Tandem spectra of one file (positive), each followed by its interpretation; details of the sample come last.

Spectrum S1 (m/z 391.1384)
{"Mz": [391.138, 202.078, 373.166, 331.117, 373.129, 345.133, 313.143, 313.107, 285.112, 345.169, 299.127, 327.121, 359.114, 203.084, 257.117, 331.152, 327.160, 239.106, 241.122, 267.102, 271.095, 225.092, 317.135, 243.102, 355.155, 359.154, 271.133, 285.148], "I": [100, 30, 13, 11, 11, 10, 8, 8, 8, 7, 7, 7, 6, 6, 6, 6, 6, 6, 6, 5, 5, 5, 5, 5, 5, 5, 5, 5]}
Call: Composition C20H23O8+; not identified further. Confidence 0.99. Observed at 5.3 min.
Peak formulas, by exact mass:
  391.138: C20H23O8+ precursor
  373.129: C20H21O7+ (H2O lost)
  345.133: C19H21O6+ (CH2O2 lost)
  313.143: C19H21O4+ (CH2O4 lost)
  313.107: C18H17O5+ (C2H6O3 lost)
  299.127: C18H19O4+ (C2H4O4 lost)
  285.148: C18H21O3+
  285.112: C17H17O4+
  271.133: C17H19O3+
  267.102: C17H15O3+
  257.117: C16H17O3+
  243.102: C15H15O3+
  241.122: C16H17O2+
  239.106: C16H15O2+
  225.092: C15H13O2+

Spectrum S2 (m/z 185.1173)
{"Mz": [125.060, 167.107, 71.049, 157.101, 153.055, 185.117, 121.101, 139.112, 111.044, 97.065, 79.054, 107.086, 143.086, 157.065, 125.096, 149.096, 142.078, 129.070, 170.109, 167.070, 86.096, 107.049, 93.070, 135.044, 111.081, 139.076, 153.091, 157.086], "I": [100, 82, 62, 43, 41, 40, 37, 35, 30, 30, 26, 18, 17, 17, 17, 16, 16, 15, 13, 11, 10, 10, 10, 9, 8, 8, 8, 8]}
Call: Formula only (level 4): ion C10H17O3+; adduct uncertain. Observed at 5.3 min.
Peak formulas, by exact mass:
  185.117: C10H17O3+ precursor
  167.107: C10H15O2+ (H2O lost)
  157.086: C8H13O3+ (C2H4 lost)
  153.091: C9H13O2+ (CH4O lost)
  149.096: C10H13O+ (2 H2O lost)
  139.112: C9H15O+ (CH2O2 lost)
  139.076: C8H11O2+ (C2H6O lost)
  125.096: C8H13O+ (C2H4O2 lost)
  125.060: C7H9O2+ (C3H8O lost)
  121.101: C9H13+ (CH2O2 + H2O lost)
  111.081: C7H11O+ (C3H6O2 lost)
  111.044: C6H7O2+ (C4H10O lost)
  107.086: C8H11+ (C2H6O3 lost)
  107.049: C7H7O+ (C3H10O2 lost)
  97.065: C6H9O+ (C4H8O2 lost)
  93.070: C7H9+ (C3H8O3 lost)
  79.054: C6H7+
  71.049: C4H7O+

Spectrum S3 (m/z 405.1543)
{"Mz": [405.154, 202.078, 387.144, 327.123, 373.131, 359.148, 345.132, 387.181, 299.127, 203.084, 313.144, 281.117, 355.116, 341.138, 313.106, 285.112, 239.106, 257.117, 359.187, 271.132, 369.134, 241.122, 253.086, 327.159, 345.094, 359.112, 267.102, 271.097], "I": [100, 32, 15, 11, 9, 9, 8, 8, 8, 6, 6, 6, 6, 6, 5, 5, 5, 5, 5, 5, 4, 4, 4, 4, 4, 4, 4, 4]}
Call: Composition C21H25O8+; not identified further. Confidence 0.98. Observed at 5.3 min.
Peak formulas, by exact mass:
  405.154: C21H25O8+ precursor
  387.144: C21H23O7+ (H2O lost)
  369.134: C21H21O6+ (2 H2O lost)
  359.148: C20H23O6+ (CH2O2 lost)
  359.112: C19H19O7+ (C2H6O lost)
  341.138: C20H21O5+ (CH2O2 + H2O lost)
  327.159: C20H23O4+ (CH2O4 lost)
  327.123: C19H19O5+ (C2H6O3 lost)
  313.144: C19H21O4+ (C2H4O4 lost)
  299.127: C18H19O4+
  285.112: C17H17O4+
  281.117: C18H17O3+
  271.132: C17H19O3+
  271.097: C16H15O4+
  267.102: C17H15O3+
  257.117: C16H17O3+
  253.086: C16H13O3+
  241.122: C16H17O2+
  239.106: C16H15O2+

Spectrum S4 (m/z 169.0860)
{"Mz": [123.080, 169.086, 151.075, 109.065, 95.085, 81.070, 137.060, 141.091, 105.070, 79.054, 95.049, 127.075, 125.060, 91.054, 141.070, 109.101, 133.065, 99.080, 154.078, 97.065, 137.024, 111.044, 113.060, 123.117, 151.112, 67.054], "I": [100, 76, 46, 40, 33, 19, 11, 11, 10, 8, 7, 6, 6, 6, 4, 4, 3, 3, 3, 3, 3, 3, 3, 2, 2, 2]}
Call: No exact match. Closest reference: 3,4-dihydroxyphenylglycol, OCC(O)c1ccc(O)c(O)c1 ([M+H-H2O]+ 153.0546), shifted by +16.0313 (+CH4). That gives C9H13O3+. Treat the relationship as a lead only. Observed at 5.4 min.
Peak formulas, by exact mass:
  169.086: C9H13O3+ precursor
  151.075: C9H11O2+ (H2O lost)
  141.091: C8H13O2+ (CO lost)
  127.075: C7H11O2+ (C2H2O lost)
  125.060: C7H9O2+ (C2H4O lost)
  123.080: C8H11O+ (CH2O2 lost)
  111.044: C6H7O2+ (C3H6O lost)
  109.065: C7H9O+ (C2H4O2 lost)
  99.080: C6H11O+ (C3H2O2 lost)
  97.065: C6H9O+ (C3H4O2 lost)
  95.085: C7H11+ (C2H2O3 lost)
  95.049: C6H7O+ (C3H6O2 lost)
  81.070: C6H9+ (C3H4O3 lost)
  79.054: C6H7+ (C3H6O3 lost)

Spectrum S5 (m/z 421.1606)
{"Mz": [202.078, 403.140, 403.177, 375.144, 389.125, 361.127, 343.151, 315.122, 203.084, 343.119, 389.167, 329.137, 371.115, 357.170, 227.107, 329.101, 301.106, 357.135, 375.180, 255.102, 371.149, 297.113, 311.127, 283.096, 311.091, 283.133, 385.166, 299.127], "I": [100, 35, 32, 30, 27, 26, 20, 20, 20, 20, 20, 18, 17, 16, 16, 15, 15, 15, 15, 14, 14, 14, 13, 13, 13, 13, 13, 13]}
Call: Unknown. Observed at 5.4 min.

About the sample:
Listed for the study as a whole: Synechococcus, environmental samples
Acquired on: Orbitrap Exploris 480
Material: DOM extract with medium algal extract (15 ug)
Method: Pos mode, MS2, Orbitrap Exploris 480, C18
Study: DOM Interlab Ring Trial LCMS - Lab 26
